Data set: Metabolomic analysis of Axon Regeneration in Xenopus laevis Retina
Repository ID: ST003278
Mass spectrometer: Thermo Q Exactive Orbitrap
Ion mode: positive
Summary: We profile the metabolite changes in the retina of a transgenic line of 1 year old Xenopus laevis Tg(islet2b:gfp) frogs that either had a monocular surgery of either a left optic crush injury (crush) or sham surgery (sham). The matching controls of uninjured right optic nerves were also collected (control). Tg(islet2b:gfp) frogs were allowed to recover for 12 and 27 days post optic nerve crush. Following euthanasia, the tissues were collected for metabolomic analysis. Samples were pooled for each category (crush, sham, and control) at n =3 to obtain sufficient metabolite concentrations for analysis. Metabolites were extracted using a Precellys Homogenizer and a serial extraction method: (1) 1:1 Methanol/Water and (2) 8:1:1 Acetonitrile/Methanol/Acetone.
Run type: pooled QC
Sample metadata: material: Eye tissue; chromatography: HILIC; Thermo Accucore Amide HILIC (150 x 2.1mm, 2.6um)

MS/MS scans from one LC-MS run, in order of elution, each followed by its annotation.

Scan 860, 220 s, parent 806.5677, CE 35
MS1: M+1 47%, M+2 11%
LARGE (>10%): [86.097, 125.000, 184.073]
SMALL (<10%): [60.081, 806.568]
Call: Level 3: PC 38:6 | C46H80NO8P | [M+H]+. Only the total of carbons and double bonds is known.
Peak assignments: m/z 806.568 C46H81NO8P+ precursor | m/z 184.073 C5H15NO4P+ | m/z 125.000 C2H6O4P+ | m/z 86.097 C5H12N+ | m/z 60.081 C3H10N+

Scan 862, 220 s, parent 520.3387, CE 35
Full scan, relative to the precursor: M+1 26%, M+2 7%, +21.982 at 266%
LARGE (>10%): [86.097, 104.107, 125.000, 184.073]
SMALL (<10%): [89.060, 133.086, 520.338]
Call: Level 3: LPC 18:2 | C26H50NO7P | [M+H]+.
Peak assignments: m/z 520.338 C26H51NO7P+ precursor | m/z 184.073 C5H15NO4P+ | m/z 125.000 C2H6O4P+ | m/z 104.107 C5H14NO+ | m/z 86.097 C5H12N+

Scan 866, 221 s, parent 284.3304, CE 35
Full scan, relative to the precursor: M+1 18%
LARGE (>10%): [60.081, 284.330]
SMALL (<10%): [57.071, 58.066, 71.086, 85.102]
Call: Ion C19H42N+, likely [M]+ of C19H42N; structure open. Likely class: Organonitrogen compounds. (p = 1.00).
Peak assignments: m/z 284.330 C19H42N+ precursor | m/z 85.102 C6H13+ | m/z 71.086 C5H11+ | m/z 60.081 C3H10N+ | m/z 58.066 C3H8N+ | m/z 57.071 C4H9+
Structure candidates for C19H42N [M]+, most likely first: 0.14 cetrimonium, CCCCCCCCCCCCCCCC[N+](C)(C)C | 0.86 other

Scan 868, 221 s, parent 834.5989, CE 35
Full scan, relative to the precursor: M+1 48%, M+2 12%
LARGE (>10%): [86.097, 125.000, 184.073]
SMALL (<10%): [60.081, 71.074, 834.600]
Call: [M+H]+ of PC 40:6, C48H84NO8P (rule-based lipid annotation). Sum composition; the individual chains are not resolved.
Peak assignments: m/z 834.600 C48H85NO8P+ precursor | m/z 184.073 C5H15NO4P+ | m/z 125.000 C2H6O4P+ | m/z 86.097 C5H12N+ | m/z 60.081 C3H10N+

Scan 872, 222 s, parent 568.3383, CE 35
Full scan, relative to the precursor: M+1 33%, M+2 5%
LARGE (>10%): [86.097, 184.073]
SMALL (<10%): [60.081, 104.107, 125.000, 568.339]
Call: LPC 22:6, C30H50NO7P, [M+H]+; lysophosphatidylcholine by its class-specific fragments. Double-bond position and branching are not determined.
Peak assignments: m/z 568.339 C30H51NO7P+ precursor | m/z 184.073 C5H15NO4P+ | m/z 125.000 C2H6O4P+ | m/z 104.107 C5H14NO+ | m/z 86.097 C5H12N+

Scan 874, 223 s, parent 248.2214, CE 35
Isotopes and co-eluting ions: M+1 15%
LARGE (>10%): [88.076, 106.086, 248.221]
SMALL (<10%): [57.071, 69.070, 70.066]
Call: The ion is C13H30NO3+. Likely class: Organonitrogen compounds. (p = 0.99).
Peak assignments: m/z 248.221 C13H30NO3+ precursor | m/z 106.086 C4H12NO2+ | m/z 88.076 C4H10NO+ | m/z 70.066 C4H8N+ | m/z 57.071 C4H9+

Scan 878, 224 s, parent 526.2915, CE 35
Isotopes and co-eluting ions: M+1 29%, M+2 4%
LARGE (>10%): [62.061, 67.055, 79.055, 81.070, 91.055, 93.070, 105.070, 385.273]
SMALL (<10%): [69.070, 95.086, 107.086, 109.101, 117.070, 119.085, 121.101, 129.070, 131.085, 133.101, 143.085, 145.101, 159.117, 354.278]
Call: Fragments are those of a lysophosphatidylethanolamine. Mass fits LPE 22:6, C27H44NO7P, as [M+H]+. The chain is known only by its carbons and double bonds.
Peak assignments: m/z 145.101 C11H13+ | m/z 133.101 C10H13+ | m/z 131.085 C10H11+ | m/z 121.101 C9H13+ | m/z 119.085 C9H11+ | m/z 117.070 C9H9+ | m/z 107.086 C8H11+ | m/z 105.070 C8H9+ | m/z 95.086 C7H11+ | m/z 93.070 C7H9+ | m/z 91.055 C7H7+ | m/z 81.070 C6H9+ | m/z 79.055 C6H7+ | m/z 67.055 C5H7+ | m/z 62.061 C2H8NO+

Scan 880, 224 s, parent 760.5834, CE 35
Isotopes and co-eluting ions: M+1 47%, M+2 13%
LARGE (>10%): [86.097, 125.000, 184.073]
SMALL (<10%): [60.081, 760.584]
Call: Level 3: PC 34:1 | C42H82NO8P | [M+H]+.
Peak assignments: m/z 760.584 C42H83NO8P+ precursor | m/z 184.073 C5H15NO4P+ | m/z 125.000 C2H6O4P+ | m/z 86.097 C5H12N+ | m/z 60.081 C3H10N+

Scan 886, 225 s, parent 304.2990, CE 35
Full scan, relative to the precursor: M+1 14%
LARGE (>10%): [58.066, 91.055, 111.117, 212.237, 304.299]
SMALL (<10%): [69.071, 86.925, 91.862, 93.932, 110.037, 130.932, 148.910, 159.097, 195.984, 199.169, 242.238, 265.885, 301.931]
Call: Benzododecinium, CCCCCCCCCCCC[N+](C)(C)Cc1ccccc1 or a close isomer (C21H38N, [M]+). (p = 0.93).
Peak assignments: m/z 304.299 C21H38N+ precursor | m/z 212.237 C14H30N+ | m/z 111.117 C8H15+ | m/z 91.055 C7H7+ | m/z 69.071 C5H9+ | m/z 58.066 C3H8N+
Structure candidates for C21H38N [M]+, most likely first: 0.93 Benzododecinium, CCCCCCCCCCCC[N+](C)(C)Cc1ccccc1 | 0.07 other

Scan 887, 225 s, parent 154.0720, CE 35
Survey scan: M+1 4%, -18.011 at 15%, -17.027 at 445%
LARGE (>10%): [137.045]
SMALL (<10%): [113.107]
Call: Ion C5H8N5O+, likely [M+H]+ of C5H7N5O; structure open. (p = 0.97).
Peak assignments: m/z 137.045 C5H5N4O+
Structure candidates for C5H7N5O [M+H]+, most likely first: 0.42 Hydracarbazine, NNc1ccc(C(N)=O)nn1 | 0.58 other

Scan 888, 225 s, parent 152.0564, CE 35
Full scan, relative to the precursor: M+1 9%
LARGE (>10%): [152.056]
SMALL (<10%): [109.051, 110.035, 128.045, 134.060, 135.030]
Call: The ion is C5H6N5O+. Likely class: Imidazopyrimidines. (p = 1.00).
Peak assignments: m/z 152.056 C5H6N5O+ precursor | m/z 135.030 C5H3N4O+ | m/z 110.035 C4H4N3O+ | m/z 109.051 C4H5N4+

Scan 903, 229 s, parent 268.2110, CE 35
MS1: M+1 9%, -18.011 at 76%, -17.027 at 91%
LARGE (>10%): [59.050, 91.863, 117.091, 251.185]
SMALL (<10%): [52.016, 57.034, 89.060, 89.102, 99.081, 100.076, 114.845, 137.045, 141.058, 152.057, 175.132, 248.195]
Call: Ion C12H30NO5+, likely [M+NH4]+ of C12H26O5; structure open. Likely class: Organooxygen compounds. (p = 0.97).
Peak assignments: m/z 175.132 C9H19O3+ | m/z 137.045 C4H9O5+ | m/z 117.091 C6H13O2+ | m/z 59.050 C3H7O+ | m/z 57.034 C3H5O+
Structure candidates for C12H26O5 [M+NH4]+, most likely first: 0.48 3-[3-[3-(3-hydroxypropoxy)propoxy]propoxy]propan-1-ol, OCCCOCCCOCCCOCCCO | 0.23 Tetrapropylene glycol, CC(O)COC(C)COC(C)COC(C)CO | 0.29 other

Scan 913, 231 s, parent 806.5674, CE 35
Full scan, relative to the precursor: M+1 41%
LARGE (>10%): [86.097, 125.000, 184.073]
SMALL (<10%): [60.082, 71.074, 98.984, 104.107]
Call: [M+H]+ of PC 38:6, C46H80NO8P (rule-based lipid annotation).
Peak assignments: m/z 184.073 C5H15NO4P+ | m/z 125.000 C2H6O4P+ | m/z 86.097 C5H12N+ | m/z 60.082 C3H10N+

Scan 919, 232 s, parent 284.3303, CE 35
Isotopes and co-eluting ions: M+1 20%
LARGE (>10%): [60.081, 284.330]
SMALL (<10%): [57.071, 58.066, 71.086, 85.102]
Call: Ion C19H42N+, likely [M]+ of C19H42N; structure open. Likely class: Organonitrogen compounds. (p = 1.00).
Peak assignments: m/z 284.330 C19H42N+ precursor | m/z 85.102 C6H13+ | m/z 71.086 C5H11+ | m/z 60.081 C3H10N+ | m/z 58.066 C3H8N+ | m/z 57.071 C4H9+
Structure candidates for C19H42N [M]+, most likely first: 0.14 cetrimonium, CCCCCCCCCCCCCCCC[N+](C)(C)C | 0.86 other

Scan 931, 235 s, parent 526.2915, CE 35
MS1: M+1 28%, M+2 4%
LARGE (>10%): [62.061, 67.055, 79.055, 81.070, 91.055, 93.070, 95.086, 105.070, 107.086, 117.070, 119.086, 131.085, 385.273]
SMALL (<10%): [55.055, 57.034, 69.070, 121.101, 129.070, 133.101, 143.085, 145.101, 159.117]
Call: lysophosphatidylethanolamine; LPE 22:6; C27H44NO7P; [M+H]+. Double-bond position and branching are not determined.
Peak assignments: m/z 145.101 C11H13+ | m/z 143.085 C11H11+ | m/z 133.101 C10H13+ | m/z 131.085 C10H11+ | m/z 129.070 C10H9+ | m/z 121.101 C9H13+ | m/z 119.086 C9H11+ | m/z 117.070 C9H9+ | m/z 107.086 C8H11+ | m/z 105.070 C8H9+ | m/z 95.086 C7H11+ | m/z 93.070 C7H9+ | m/z 91.055 C7H7+ | m/z 81.070 C6H9+ | m/z 79.055 C6H7+ | m/z 69.070 C5H9+ | m/z 67.055 C5H7+ | m/z 62.061 C2H8NO+ | m/z 57.034 C3H5O+ | m/z 55.055 C4H7+

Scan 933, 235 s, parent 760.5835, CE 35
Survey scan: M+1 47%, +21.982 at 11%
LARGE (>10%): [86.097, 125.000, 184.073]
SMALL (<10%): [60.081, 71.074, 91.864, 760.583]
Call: Lipid: PC 34:1 (C42H82NO8P, [M+H]+).
Peak assignments: m/z 760.583 C42H83NO8P+ precursor | m/z 184.073 C5H15NO4P+ | m/z 125.000 C2H6O4P+ | m/z 86.097 C5H12N+

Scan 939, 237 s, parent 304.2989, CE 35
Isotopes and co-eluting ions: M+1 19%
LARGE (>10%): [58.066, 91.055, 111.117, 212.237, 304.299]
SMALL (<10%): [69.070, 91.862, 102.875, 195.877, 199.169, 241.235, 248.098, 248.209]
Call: Benzododecinium, CCCCCCCCCCCC[N+](C)(C)Cc1ccccc1 or a close isomer (C21H38N, [M]+). (p = 0.94).
Peak assignments: m/z 304.299 C21H38N+ precursor | m/z 212.237 C14H30N+ | m/z 111.117 C8H15+ | m/z 91.055 C7H7+ | m/z 69.070 C5H9+ | m/z 58.066 C3H8N+
Structure candidates for C21H38N [M]+, most likely first: 0.94 Benzododecinium, CCCCCCCCCCCC[N+](C)(C)Cc1ccccc1 | 0.06 other

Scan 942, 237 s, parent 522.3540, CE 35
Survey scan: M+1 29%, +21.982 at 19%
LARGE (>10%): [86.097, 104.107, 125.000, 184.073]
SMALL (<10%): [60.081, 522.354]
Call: [M+H]+ of LPC 18:1, C26H52NO7P (rule-based lipid annotation).
Peak assignments: m/z 522.354 C26H53NO7P+ precursor | m/z 184.073 C5H15NO4P+ | m/z 125.000 C2H6O4P+ | m/z 104.107 C5H14NO+ | m/z 86.097 C5H12N+ | m/z 60.081 C3H10N+

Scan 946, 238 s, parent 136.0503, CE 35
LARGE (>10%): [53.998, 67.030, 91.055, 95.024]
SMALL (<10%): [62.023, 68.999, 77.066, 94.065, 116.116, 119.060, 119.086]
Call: The ion is C6H6N3O+. (p = 0.97).
Peak assignments: m/z 95.024 C4H3N2O+ | m/z 67.030 C3H3N2+ | m/z 53.998 C2NO+

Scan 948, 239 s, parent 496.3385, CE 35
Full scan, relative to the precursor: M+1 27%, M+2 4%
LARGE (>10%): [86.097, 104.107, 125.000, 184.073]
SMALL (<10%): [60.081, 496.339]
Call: LPC 16:0, C24H50NO7P, [M+H]+; lysophosphatidylcholine by its class-specific fragments. Branching and the place of the chain on the backbone are not determined.
Peak assignments: m/z 496.339 C24H51NO7P+ precursor | m/z 184.073 C5H15NO4P+ | m/z 125.000 C2H6O4P+ | m/z 104.107 C5H14NO+ | m/z 86.097 C5H12N+ | m/z 60.081 C3H10N+

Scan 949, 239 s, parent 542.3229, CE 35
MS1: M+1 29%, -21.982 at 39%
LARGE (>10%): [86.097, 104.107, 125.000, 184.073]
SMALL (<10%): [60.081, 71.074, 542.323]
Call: Level 3: LPC 20:5 | C28H48NO7P | [M+H]+. The chain is known only by its carbons and double bonds.
Peak assignments: m/z 542.323 C28H49NO7P+ precursor | m/z 184.073 C5H15NO4P+ | m/z 125.000 C2H6O4P+ | m/z 104.107 C5H14NO+ | m/z 86.097 C5H12N+ | m/z 60.081 C3H10N+

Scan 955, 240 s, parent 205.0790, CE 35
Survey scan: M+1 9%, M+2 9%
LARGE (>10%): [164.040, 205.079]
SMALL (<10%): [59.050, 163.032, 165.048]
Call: The ion is C11H13N2S+. (p = 0.99).
Peak assignments: m/z 205.079 C11H13N2S+ precursor | m/z 164.040 C8H8N2S+• | m/z 163.032 C8H7N2S+

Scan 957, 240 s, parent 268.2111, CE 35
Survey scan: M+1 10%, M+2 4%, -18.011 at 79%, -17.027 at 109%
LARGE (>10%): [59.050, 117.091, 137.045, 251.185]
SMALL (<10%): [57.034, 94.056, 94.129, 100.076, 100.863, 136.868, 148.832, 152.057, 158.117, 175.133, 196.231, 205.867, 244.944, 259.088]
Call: Ion C12H30NO5+, likely [M+NH4]+ of C12H26O5; structure open. (p = 0.97).
Peak assignments: m/z 175.133 C9H19O3+ | m/z 137.045 C4H9O5+ | m/z 117.091 C6H13O2+ | m/z 59.050 C3H7O+ | m/z 57.034 C3H5O+
Structure candidates for C12H26O5 [M+NH4]+, most likely first: 0.48 3-[3-[3-(3-hydroxypropoxy)propoxy]propoxy]propan-1-ol, OCCCOCCCOCCCOCCCO | 0.23 Tetrapropylene glycol, CC(O)COC(C)COC(C)COC(C)CO | 0.29 other

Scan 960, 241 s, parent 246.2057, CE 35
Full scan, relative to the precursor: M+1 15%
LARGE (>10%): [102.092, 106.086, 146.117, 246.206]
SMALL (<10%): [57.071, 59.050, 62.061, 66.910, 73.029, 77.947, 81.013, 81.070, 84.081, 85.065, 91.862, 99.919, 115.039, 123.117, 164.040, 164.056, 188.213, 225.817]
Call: Ion C13H28NO3+, likely [M+H]+ of C13H27NO3; structure open. (p = 0.97).
Peak assignments: m/z 246.206 C13H28NO3+ precursor | m/z 146.117 C7H16NO2+ | m/z 123.117 C9H15+ | m/z 106.086 C4H12NO2+ | m/z 102.092 C5H12NO+ | m/z 85.065 C5H9O+ | m/z 84.081 C5H10N+ | m/z 81.070 C6H9+ | m/z 73.029 C3H5O2+ | m/z 62.061 C2H8NO+ | m/z 57.071 C4H9+
Structure candidates for C13H27NO3 [M+H]+, most likely first: 0.17 CC1(C)CC(O)CC(C)(C)N1CCOCCO (in silico) | 0.09 CC(C)(O)CON1C(C)(C)CC(O)CC1(C)C | 0.74 other

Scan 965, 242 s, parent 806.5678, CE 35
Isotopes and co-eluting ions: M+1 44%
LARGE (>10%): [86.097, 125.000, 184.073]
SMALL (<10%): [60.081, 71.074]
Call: PC 38:6, C46H80NO8P, [M+H]+; phosphatidylcholine by its class-specific fragments.
Peak assignments: m/z 184.073 C5H15NO4P+ | m/z 125.000 C2H6O4P+ | m/z 86.097 C5H12N+ | m/z 60.081 C3H10N+
